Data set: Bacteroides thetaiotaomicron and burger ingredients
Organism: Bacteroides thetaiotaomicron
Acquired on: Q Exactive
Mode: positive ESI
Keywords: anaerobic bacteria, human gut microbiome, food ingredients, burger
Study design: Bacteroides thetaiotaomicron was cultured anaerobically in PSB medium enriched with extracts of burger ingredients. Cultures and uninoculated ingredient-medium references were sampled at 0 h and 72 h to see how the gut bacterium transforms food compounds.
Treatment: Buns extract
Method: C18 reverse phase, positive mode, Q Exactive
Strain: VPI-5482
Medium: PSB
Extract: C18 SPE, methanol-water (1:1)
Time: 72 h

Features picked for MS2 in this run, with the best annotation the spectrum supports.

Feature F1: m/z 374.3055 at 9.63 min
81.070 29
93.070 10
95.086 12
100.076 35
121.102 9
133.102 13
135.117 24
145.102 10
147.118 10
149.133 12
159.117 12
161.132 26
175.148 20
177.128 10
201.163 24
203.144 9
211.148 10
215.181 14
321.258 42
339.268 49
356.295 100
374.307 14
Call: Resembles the [M+H-H2O]+ spectrum of ChenoDeoxyCholic acid (CC(CCC(=O)O)C1CCC2C3C(O)CC4CC(O)CCC4(C)C3CCC12C, m/z 375.2894); the precursor differs by +HN -O. Ion formula C24H40NO2+. Treat the relationship as a lead only.
Peak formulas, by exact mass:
  81.070 = C6H9+
  93.070 = C7H9+
  95.086 = C7H11+
  100.076 = C5H10NO+
  121.102 = C9H13+
  133.102 = C10H13+
  135.117 = C10H15+
  145.102 = C11H13+
  147.118 = C11H15+
  149.133 = C11H17+
  159.117 = C12H15+
  161.132 = C12H17+
  175.148 = C13H19+ (C11H21NO2 lost)
  177.128 = C12H17O+ (C12H23NO lost)
  321.258 = C24H33+ (2 H2O + NH3 lost)
  339.268 = C24H35O+ (H2O + NH3 lost)
  356.295 = C24H38NO+ (H2O lost)
  374.307 = C24H40NO2+ precursor

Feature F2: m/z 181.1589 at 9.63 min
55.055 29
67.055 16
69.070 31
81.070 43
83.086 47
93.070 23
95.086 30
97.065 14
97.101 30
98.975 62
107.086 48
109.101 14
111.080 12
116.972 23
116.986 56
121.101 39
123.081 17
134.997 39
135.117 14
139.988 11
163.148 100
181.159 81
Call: Ion formula C12H21O+; adduct and structure open.
Peak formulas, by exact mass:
  55.055 = C4H7+ (C8H14O lost)
  67.055 = C5H7+ (C7H14O lost)
  69.070 = C5H9+ (C7H12O lost)
  81.070 = C6H9+ (C6H12O lost)
  83.086 = C6H11+ (C6H10O lost)
  93.070 = C7H9+ (C5H12O lost)
  95.086 = C7H11+ (C5H10O lost)
  97.065 = C6H9O+ (C6H12 lost)
  97.101 = C7H13+ (C5H8O lost)
  107.086 = C8H11+ (C4H10O lost)
  109.101 = C8H13+ (C4H8O lost)
  111.080 = C7H11O+ (C5H10 lost)
  121.101 = C9H13+ (C3H8O lost)
  123.081 = C8H11O+ (C4H10 lost)
  135.117 = C10H15+ (C2H6O lost)
  163.148 = C12H19+ (H2O lost)
  181.159 = C12H21O+ precursor

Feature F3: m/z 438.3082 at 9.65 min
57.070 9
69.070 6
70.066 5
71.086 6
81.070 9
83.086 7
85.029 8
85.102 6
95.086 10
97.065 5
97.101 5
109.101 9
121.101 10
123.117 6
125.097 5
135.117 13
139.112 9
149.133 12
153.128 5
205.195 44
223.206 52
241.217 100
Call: Ion C21H44NO8+, likely [M+NH4]+ of C21H40O8; structure open. Class: Fatty Acyls.
Peak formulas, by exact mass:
  57.070 = C4H9+
  69.070 = C5H9+
  71.086 = C5H11+
  81.070 = C6H9+
  83.086 = C6H11+
  85.029 = C4H5O2+
  85.102 = C6H13+
  95.086 = C7H11+
  97.065 = C6H9O+
  97.101 = C7H13+
  109.101 = C8H13+
  121.101 = C9H13+
  123.117 = C9H15+
  125.097 = C8H13O+
  135.117 = C10H15+
  139.112 = C9H15O+
  149.133 = C11H17+
  153.128 = C10H17O+
  205.195 = C15H25+
  223.206 = C15H27O+
  241.217 = C15H29O2+ (C6H15NO6 lost)

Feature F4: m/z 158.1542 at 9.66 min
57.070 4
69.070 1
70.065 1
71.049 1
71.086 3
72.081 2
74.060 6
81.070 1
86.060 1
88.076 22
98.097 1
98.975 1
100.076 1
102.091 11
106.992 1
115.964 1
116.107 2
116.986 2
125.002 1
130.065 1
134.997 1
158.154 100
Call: Ion formula C9H20NO+; adduct and structure open.
Peak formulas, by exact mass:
  57.070 = C4H9+ (C5H11NO lost)
  69.070 = C5H9+ (C4H11NO lost)
  71.086 = C5H11+ (C4H9NO lost)
  72.081 = C4H10N+ (C5H10O lost)
  74.060 = C3H8NO+ (C6H12 lost)
  88.076 = C4H10NO+ (C5H10 lost)
  102.091 = C5H12NO+ (C4H8 lost)
  116.107 = C6H14NO+ (C3H6 lost)
  158.154 = C9H20NO+ precursor

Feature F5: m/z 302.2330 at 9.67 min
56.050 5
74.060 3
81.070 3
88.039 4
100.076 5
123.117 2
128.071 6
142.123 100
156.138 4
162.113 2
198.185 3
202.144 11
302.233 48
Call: Ion formula C16H32NO4+; adduct and structure open.
Peak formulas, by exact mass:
  56.050 = C3H6N+
  88.039 = C3H6NO2+
  100.076 = C5H10NO+
  128.071 = C6H10NO2+ (C10H22O2 lost)
  142.123 = C8H16NO+ (C8H16O3 lost)
  202.144 = C10H20NO3+ (C6H12O lost)
  302.233 = C16H32NO4+ precursor

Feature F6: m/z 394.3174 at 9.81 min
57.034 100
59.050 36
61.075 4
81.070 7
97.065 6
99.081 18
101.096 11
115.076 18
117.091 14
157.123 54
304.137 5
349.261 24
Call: Ion C20H44NO6+, likely [M+NH4]+ of C20H40O6; structure open. Class: Organooxygen compounds.
Peak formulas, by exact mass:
  57.034 = C3H5O+
  59.050 = C3H7O+
  81.070 = C6H9+
  97.065 = C6H9O+
  99.081 = C6H11O+
  101.096 = C6H13O+
  115.076 = C6H11O2+
  117.091 = C6H13O2+
  157.123 = C9H17O2+
Ranked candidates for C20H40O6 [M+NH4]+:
  C=CCOCC(C)OCC(C)OCC(C)OCC(C)OCC(C)OCC (in silico) (0.08)
  C=CCOC(C)COC(C)COC(C)COC(C)COC(C)COCC (in silico) (0.04)
  other (0.88)

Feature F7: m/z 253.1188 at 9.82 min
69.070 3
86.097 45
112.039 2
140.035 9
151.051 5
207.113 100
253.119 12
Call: Ion C12H17N2O4+, likely [M+H]+ of C12H16N2O4; structure open.
Peak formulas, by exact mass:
  86.097 = C5H12N+ (C7H5NO4 lost)
  140.035 = C6H6NO3+ (C6H11NO lost)
  151.051 = C7H7N2O2+ (C5H10O2 lost)
  207.113 = C11H15N2O2+ (CH2O2 lost)
  253.119 = C12H17N2O4+ precursor
Ranked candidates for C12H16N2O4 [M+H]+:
  CCC(C)C(NC(=O)c1ncccc1O)C(=O)O (0.16)
  other (0.84)

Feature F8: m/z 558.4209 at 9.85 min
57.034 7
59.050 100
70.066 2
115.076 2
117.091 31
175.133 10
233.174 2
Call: Best structure, with high confidence: PPG (9), CC(O)COC(C)COC(C)COC(C)COC(C)COC(C)COC(C)COC(C)COC(C)CO (C27H56O10, [M+NH4]+). Class: Organooxygen compounds.
Peak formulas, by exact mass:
  57.034 = C3H5O+
  59.050 = C3H7O+
  117.091 = C6H13O2+
  175.133 = C9H19O3+
Ranked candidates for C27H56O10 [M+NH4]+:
  PPG (9), CC(O)COC(C)COC(C)COC(C)COC(C)COC(C)COC(C)COC(C)COC(C)CO (0.97)
  other (0.03)

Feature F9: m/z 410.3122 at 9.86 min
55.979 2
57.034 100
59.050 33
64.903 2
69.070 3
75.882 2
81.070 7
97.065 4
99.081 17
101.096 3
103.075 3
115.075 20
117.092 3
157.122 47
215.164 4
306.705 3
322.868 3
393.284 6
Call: Ion C20H44NO7+, likely [M+NH4]+ of C20H40O7; structure open. Class: Organooxygen compounds.
Peak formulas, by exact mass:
  57.034 = C3H5O+
  59.050 = C3H7O+
  81.070 = C6H9+
  97.065 = C6H9O+
  99.081 = C6H11O+
  115.075 = C6H11O2+
  157.122 = C9H17O2+
  215.164 = C12H23O3+ (C8H21NO4 lost)
  393.284 = C20H41O7+ (NH3 lost)
Ranked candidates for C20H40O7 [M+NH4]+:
  C=COC(C)COC(C)COC(C)COC(C)COC(C)COC(C)CO (0.05)
  C=COCC(C)OCC(C)OCC(C)OCC(C)OCC(C)OCC(C)O (0.04)
  C=CCOCC(C)OCC(C)OCC(C)OCC(C)OCC(C)OCCO (in silico) (0.03)
  other (0.88)

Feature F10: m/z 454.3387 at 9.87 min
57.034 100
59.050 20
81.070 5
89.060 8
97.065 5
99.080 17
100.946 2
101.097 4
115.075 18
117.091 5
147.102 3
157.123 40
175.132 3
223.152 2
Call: Ion C22H48NO8+, likely [M+NH4]+ of C22H44O8; structure open. Class: Organooxygen compounds.
Peak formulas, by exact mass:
  57.034 = C3H5O+
  59.050 = C3H7O+
  81.070 = C6H9+
  89.060 = C4H9O2+
  97.065 = C6H9O+
  99.080 = C6H11O+
  101.097 = C6H13O+
  115.075 = C6H11O2+
  117.091 = C6H13O2+
  157.123 = C9H17O2+

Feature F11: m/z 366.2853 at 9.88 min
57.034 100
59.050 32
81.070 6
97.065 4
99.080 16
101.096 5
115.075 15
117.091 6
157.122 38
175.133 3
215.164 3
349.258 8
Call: Ion C18H40NO6+, likely [M+NH4]+ of C18H36O6; structure open.
Peak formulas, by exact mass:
  57.034 = C3H5O+
  59.050 = C3H7O+
  81.070 = C6H9+
  99.080 = C6H11O+
  101.096 = C6H13O+
  115.075 = C6H11O2+
  117.091 = C6H13O2+
  157.122 = C9H17O2+
  349.258 = C18H37O6+ (NH3 lost)
Ranked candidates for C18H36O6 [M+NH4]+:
  C=CCOCC(C)OCC(C)OCC(C)OCC(C)OCC(C)O (0.38)
  C=CCOC(C)COC(C)COC(C)COC(C)COC(C)CO (0.17)
  CC1COC(C)COC(C)COC(C)COC(C)COC(C)CO1 (0.16)
  other (0.29)

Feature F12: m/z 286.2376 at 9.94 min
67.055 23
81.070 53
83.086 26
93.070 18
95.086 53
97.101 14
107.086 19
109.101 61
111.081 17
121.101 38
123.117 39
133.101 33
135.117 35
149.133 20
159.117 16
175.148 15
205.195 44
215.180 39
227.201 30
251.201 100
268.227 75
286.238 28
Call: Ion formula C16H32NO3+; adduct and structure open.
Peak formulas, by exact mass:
  67.055 = C5H7+
  81.070 = C6H9+
  83.086 = C6H11+
  93.070 = C7H9+ (C9H23NO3 lost)
  95.086 = C7H11+ (C9H21NO3 lost)
  97.101 = C7H13+ (C9H19NO3 lost)
  107.086 = C8H11+ (C8H21NO3 lost)
  109.101 = C8H13+ (C8H19NO3 lost)
  111.081 = C7H11O+ (C9H21NO2 lost)
  121.101 = C9H13+ (C7H19NO3 lost)
  123.117 = C9H15+ (C7H17NO3 lost)
  133.101 = C10H13+ (C6H19NO3 lost)
  135.117 = C10H15+ (C6H17NO3 lost)
  149.133 = C11H17+ (C5H15NO3 lost)
  175.148 = C13H19+ (C3H13NO3 lost)
  205.195 = C15H25+ (CH7NO3 lost)
  215.180 = C16H23+ (H9NO3 lost)
  227.201 = C14H27O2+ (C2H5NO lost)
  251.201 = C16H27O2+ (H2O + NH3 lost)
  268.227 = C16H30NO2+ (H2O lost)
  286.238 = C16H32NO3+ precursor

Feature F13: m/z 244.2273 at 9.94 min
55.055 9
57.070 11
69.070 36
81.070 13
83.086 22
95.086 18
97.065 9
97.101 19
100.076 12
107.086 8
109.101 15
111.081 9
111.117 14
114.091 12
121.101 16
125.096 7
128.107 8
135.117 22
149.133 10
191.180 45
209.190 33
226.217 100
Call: Ion formula C14H30NO2+; adduct and structure open.
Peak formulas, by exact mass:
  55.055 = C4H7+ (C10H23NO2 lost)
  57.070 = C4H9+ (C10H21NO2 lost)
  69.070 = C5H9+ (C9H21NO2 lost)
  81.070 = C6H9+ (C8H21NO2 lost)
  83.086 = C6H11+ (C8H19NO2 lost)
  95.086 = C7H11+ (C7H19NO2 lost)
  97.065 = C6H9O+ (C8H21NO lost)
  97.101 = C7H13+ (C7H17NO2 lost)
  100.076 = C5H10NO+ (C9H20O lost)
  107.086 = C8H11+ (C6H19NO2 lost)
  109.101 = C8H13+ (C6H17NO2 lost)
  111.081 = C7H11O+ (C7H19NO lost)
  111.117 = C8H15+ (C6H15NO2 lost)
  114.091 = C6H12NO+ (C8H18O lost)
  121.101 = C9H13+ (C5H17NO2 lost)
  125.096 = C8H13O+ (C6H17NO lost)
  128.107 = C7H14NO+ (C7H16O lost)
  149.133 = C11H17+ (C3H13NO2 lost)
  191.180 = C14H23+ (2 H2O + NH3 lost)
  209.190 = C14H25O+ (H2O + NH3 lost)
  226.217 = C14H28NO+ (H2O lost)

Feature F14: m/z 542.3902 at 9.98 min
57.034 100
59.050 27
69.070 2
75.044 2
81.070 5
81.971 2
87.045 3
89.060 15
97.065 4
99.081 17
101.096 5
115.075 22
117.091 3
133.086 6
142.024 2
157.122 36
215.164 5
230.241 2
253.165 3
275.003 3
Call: Ion C26H56NO10+, likely [M+NH4]+ of C26H52O10; structure open. Class: Organooxygen compounds.
Peak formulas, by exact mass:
  57.034 = C3H5O+
  59.050 = C3H7O+
  81.070 = C6H9+
  89.060 = C4H9O2+
  97.065 = C6H9O+
  99.081 = C6H11O+
  101.096 = C6H13O+
  115.075 = C6H11O2+
  133.086 = C6H13O3+
  157.122 = C9H17O2+
  215.164 = C12H23O3+
Ranked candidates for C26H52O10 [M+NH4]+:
  C=CCOCC(C)OCC(C)OCC(C)OCC(C)OCC(C)OCCOCCOCCOCCO (in silico) (0.16)
  C=CCOC(C)COC(C)COC(C)COC(C)COC(C)COCCOCCOCCOCCO (in silico) (0.03)
  other (0.81)

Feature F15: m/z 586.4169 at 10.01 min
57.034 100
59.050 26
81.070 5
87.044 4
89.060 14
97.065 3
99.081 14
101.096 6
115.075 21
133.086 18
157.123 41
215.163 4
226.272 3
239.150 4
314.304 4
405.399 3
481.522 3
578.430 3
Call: Ion C28H60NO11+, likely [M+NH4]+ of C28H56O11; structure open. Class: Organooxygen compounds.
Peak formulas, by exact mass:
  57.034 = C3H5O+
  59.050 = C3H7O+
  81.070 = C6H9+
  87.044 = C4H7O2+
  89.060 = C4H9O2+
  99.081 = C6H11O+
  101.096 = C6H13O+
  115.075 = C6H11O2+
  133.086 = C6H13O3+
  157.123 = C9H17O2+
  239.150 = C10H23O6+
Ranked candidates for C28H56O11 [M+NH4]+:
  C=CCOCC(C)OCC(C)OCC(C)OCC(C)OCC(C)OCCOCCOCCOCCOCCO (in silico) (0.16)
  other (0.84)

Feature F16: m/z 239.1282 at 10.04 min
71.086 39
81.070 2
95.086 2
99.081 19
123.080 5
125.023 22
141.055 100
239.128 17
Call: Ion C13H19O4+, likely [M+H]+ of C13H18O4; structure open. Class: Pyrans.
Peak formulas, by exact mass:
  71.086 = C5H11+ (C8H8O4 lost)
  99.081 = C6H11O+ (C7H8O3 lost)
  123.080 = C8H11O+ (C5H8O3 lost)
  125.023 = C6H5O3+ (C7H14O lost)
  141.055 = C7H9O3+ (C6H10O lost)
  239.128 = C13H19O4+ precursor
Ranked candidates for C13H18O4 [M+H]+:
  CCCCCC(=O)Cc1cc(OC)cc(=O)o1 (in silico) (0.07)
  CCCCCC(=O)Cc1cc(O)c(C)c(=O)o1 (in silico) (0.05)
  other (0.88)

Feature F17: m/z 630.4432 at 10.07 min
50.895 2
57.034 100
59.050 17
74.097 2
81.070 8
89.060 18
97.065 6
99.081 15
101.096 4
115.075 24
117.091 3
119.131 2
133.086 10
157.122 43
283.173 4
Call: Ion C30H64NO12+, likely [M+NH4]+ of C30H60O12; structure open. Class: Organooxygen compounds.
Peak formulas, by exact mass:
  57.034 = C3H5O+
  59.050 = C3H7O+
  81.070 = C6H9+
  89.060 = C4H9O2+
  97.065 = C6H9O+
  99.081 = C6H11O+
  101.096 = C6H13O+
  115.075 = C6H11O2+
  133.086 = C6H13O3+
  157.122 = C9H17O2+
Ranked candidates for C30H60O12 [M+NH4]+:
  C=CCOCC(C)OCC(C)OCC(C)OCC(C)OCC(C)OCCOCCOCCOCCOCCOCCO (in silico) (0.17)
  other (0.83)

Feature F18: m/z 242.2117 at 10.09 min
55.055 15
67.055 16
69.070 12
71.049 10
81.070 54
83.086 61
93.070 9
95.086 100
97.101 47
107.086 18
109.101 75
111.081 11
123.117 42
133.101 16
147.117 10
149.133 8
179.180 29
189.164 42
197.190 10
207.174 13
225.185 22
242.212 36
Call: Ion formula C14H28NO2+; adduct and structure open.
Peak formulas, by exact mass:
  55.055 = C4H7+ (C10H21NO2 lost)
  67.055 = C5H7+ (C9H21NO2 lost)
  69.070 = C5H9+ (C9H19NO2 lost)
  71.049 = C4H7O+ (C10H21NO lost)
  81.070 = C6H9+ (C8H19NO2 lost)
  83.086 = C6H11+ (C8H17NO2 lost)
  93.070 = C7H9+ (C7H19NO2 lost)
  95.086 = C7H11+ (C7H17NO2 lost)
  97.101 = C7H13+ (C7H15NO2 lost)
  107.086 = C8H11+ (C6H17NO2 lost)
  109.101 = C8H13+ (C6H15NO2 lost)
  111.081 = C7H11O+ (C7H17NO lost)
  123.117 = C9H15+ (C5H13NO2 lost)
  133.101 = C10H13+ (C4H15NO2 lost)
  147.117 = C11H15+ (C3H13NO2 lost)
  149.133 = C11H17+ (C3H11NO2 lost)
  179.180 = C13H23+ (CH5NO2 lost)
  189.164 = C14H21+ (2 H2O + NH3 lost)
  197.190 = C13H25O+ (CH3NO lost)
  207.174 = C14H23O+ (H2O + NH3 lost)
  225.185 = C14H25O2+ (NH3 lost)
  242.212 = C14H28NO2+ precursor

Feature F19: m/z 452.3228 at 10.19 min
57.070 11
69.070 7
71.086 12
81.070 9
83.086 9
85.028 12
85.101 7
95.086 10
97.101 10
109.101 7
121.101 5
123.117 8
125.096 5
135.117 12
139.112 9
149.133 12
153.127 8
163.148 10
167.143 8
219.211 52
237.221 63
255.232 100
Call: Ion C22H46NO8+, likely [M+NH4]+ of C22H42O8; structure open. Class: Fatty Acyls.
Peak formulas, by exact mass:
  57.070 = C4H9+
  69.070 = C5H9+
  71.086 = C5H11+
  81.070 = C6H9+
  83.086 = C6H11+
  85.028 = C4H5O2+
  85.101 = C6H13+
  95.086 = C7H11+
  97.101 = C7H13+
  109.101 = C8H13+
  121.101 = C9H13+
  123.117 = C9H15+
  125.096 = C8H13O+
  135.117 = C10H15+
  139.112 = C9H15O+
  149.133 = C11H17+
  153.127 = C10H17O+
  163.148 = C12H19+
  167.143 = C11H19O+
  219.211 = C16H27+
  237.221 = C16H29O+
  255.232 = C16H31O2+ (C6H15NO6 lost)

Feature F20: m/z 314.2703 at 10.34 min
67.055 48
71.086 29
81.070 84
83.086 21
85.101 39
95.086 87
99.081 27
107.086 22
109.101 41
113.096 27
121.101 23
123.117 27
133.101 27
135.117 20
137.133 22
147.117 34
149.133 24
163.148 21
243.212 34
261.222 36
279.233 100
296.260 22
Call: Ion formula C18H36NO3+; adduct and structure open.
Peak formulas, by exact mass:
  67.055 = C5H7+
  71.086 = C5H11+
  81.070 = C6H9+
  83.086 = C6H11+
  85.101 = C6H13+
  95.086 = C7H11+
  99.081 = C6H11O+
  107.086 = C8H11+
  109.101 = C8H13+
  113.096 = C7H13O+
  121.101 = C9H13+ (C9H23NO3 lost)
  123.117 = C9H15+ (C9H21NO3 lost)
  133.101 = C10H13+ (C8H23NO3 lost)
  135.117 = C10H15+ (C8H21NO3 lost)
  137.133 = C10H17+ (C8H19NO3 lost)
  147.117 = C11H15+ (C7H21NO3 lost)
  149.133 = C11H17+ (C7H19NO3 lost)
  163.148 = C12H19+ (C6H17NO3 lost)
  243.212 = C18H27+ (H9NO3 lost)
  261.222 = C18H29O+ (2 H2O + NH3 lost)
  279.233 = C18H31O2+ (H2O + NH3 lost)
  296.260 = C18H34NO2+ (H2O lost)

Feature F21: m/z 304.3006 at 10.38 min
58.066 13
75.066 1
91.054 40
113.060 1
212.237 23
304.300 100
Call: Ion formula C21H38N+; adduct and structure open. Class: Benzene and substituted derivatives.
Peak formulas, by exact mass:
  58.066 = C3H8N+
  91.054 = C7H7+
  212.237 = C14H30N+ (C7H8 lost)
  304.300 = C21H38N+ precursor

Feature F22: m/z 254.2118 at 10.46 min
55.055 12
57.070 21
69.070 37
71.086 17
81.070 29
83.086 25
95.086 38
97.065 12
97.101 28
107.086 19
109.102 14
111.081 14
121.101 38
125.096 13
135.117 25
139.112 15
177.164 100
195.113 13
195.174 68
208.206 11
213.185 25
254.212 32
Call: Ion formula C15H28NO2+; adduct and structure open.
Peak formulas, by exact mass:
  55.055 = C4H7+ (C11H21NO2 lost)
  57.070 = C4H9+ (C11H19NO2 lost)
  69.070 = C5H9+ (C10H19NO2 lost)
  71.086 = C5H11+ (C10H17NO2 lost)
  81.070 = C6H9+ (C9H19NO2 lost)
  83.086 = C6H11+ (C9H17NO2 lost)
  95.086 = C7H11+ (C8H17NO2 lost)
  97.065 = C6H9O+ (C9H19NO lost)
  97.101 = C7H13+ (C8H15NO2 lost)
  107.086 = C8H11+ (C7H17NO2 lost)
  109.102 = C8H13+ (C7H15NO2 lost)
  111.081 = C7H11O+ (C8H17NO lost)
  121.101 = C9H13+ (C6H15NO2 lost)
  125.096 = C8H13O+ (C7H15NO lost)
  135.117 = C10H15+ (C5H13NO2 lost)
  139.112 = C9H15O+ (C6H13NO lost)
  177.164 = C13H21+ (C2H7NO2 lost)
  195.174 = C13H23O+ (C2H5NO lost)
  208.206 = C14H26N+ (CH2O2 lost)
  213.185 = C13H25O2+ (C2H3N lost)
  254.212 = C15H28NO2+ precursor

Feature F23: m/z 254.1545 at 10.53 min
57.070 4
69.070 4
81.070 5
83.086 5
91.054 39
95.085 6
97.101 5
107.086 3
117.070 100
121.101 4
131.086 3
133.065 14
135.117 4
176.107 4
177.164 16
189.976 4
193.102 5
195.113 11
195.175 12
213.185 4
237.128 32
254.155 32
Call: Formula only (level 4): C17H19NO, [M+H]+.
Peak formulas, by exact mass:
  69.070 = C5H9+ (C12H11NO lost)
  81.070 = C6H9+ (C11H11NO lost)
  83.086 = C6H11+ (C11H9NO lost)
  91.054 = C7H7+ (C10H13NO lost)
  95.085 = C7H11+ (C10H9NO lost)
  97.101 = C7H13+ (C10H7NO lost)
  117.070 = C9H9+ (C8H11NO lost)
  133.065 = C9H9O+ (C8H11N lost)
  135.117 = C10H15+ (C7H5NO lost)
  193.102 = C15H13+ (C2H7NO lost)
  237.128 = C17H17O+ (NH3 lost)
  254.155 = C17H20NO+ precursor

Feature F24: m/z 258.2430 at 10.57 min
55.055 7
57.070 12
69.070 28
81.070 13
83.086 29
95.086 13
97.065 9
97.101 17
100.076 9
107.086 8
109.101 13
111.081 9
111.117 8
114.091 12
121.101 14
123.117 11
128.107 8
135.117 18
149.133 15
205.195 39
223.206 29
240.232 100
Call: Ion formula C15H32NO2+; adduct and structure open.
Peak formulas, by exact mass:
  55.055 = C4H7+
  57.070 = C4H9+
  69.070 = C5H9+ (C10H23NO2 lost)
  81.070 = C6H9+ (C9H23NO2 lost)
  83.086 = C6H11+ (C9H21NO2 lost)
  95.086 = C7H11+ (C8H21NO2 lost)
  97.065 = C6H9O+ (C9H23NO lost)
  97.101 = C7H13+ (C8H19NO2 lost)
  100.076 = C5H10NO+ (C10H22O lost)
  107.086 = C8H11+ (C7H21NO2 lost)
  109.101 = C8H13+ (C7H19NO2 lost)
  111.081 = C7H11O+ (C8H21NO lost)
  111.117 = C8H15+ (C7H17NO2 lost)
  114.091 = C6H12NO+ (C9H20O lost)
  121.101 = C9H13+ (C6H19NO2 lost)
  123.117 = C9H15+ (C6H17NO2 lost)
  128.107 = C7H14NO+ (C8H18O lost)
  135.117 = C10H15+ (C5H17NO2 lost)
  205.195 = C15H25+ (2 H2O + NH3 lost)
  223.206 = C15H27O+ (H2O + NH3 lost)
  240.232 = C15H30NO+ (H2O lost)

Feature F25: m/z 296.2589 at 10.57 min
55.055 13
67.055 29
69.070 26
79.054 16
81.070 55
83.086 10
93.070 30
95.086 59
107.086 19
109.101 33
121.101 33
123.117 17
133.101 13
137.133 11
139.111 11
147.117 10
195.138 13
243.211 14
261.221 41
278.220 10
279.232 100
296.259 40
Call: Ion formula C18H34NO2+; adduct and structure open.
Peak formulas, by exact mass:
  55.055 = C4H7+
  67.055 = C5H7+
  69.070 = C5H9+
  79.054 = C6H7+
  81.070 = C6H9+
  83.086 = C6H11+
  93.070 = C7H9+
  95.086 = C7H11+
  107.086 = C8H11+ (C10H23NO2 lost)
  109.101 = C8H13+ (C10H21NO2 lost)
  121.101 = C9H13+ (C9H21NO2 lost)
  123.117 = C9H15+ (C9H19NO2 lost)
  133.101 = C10H13+ (C8H21NO2 lost)
  137.133 = C10H17+ (C8H17NO2 lost)
  139.111 = C9H15O+ (C9H19NO lost)
  147.117 = C11H15+ (C7H19NO2 lost)
  195.138 = C12H19O2+ (C6H15N lost)
  243.211 = C18H27+ (2 H2O + NH3 lost)
  261.221 = C18H29O+ (H2O + NH3 lost)
  279.232 = C18H31O2+ (NH3 lost)
  296.259 = C18H34NO2+ precursor
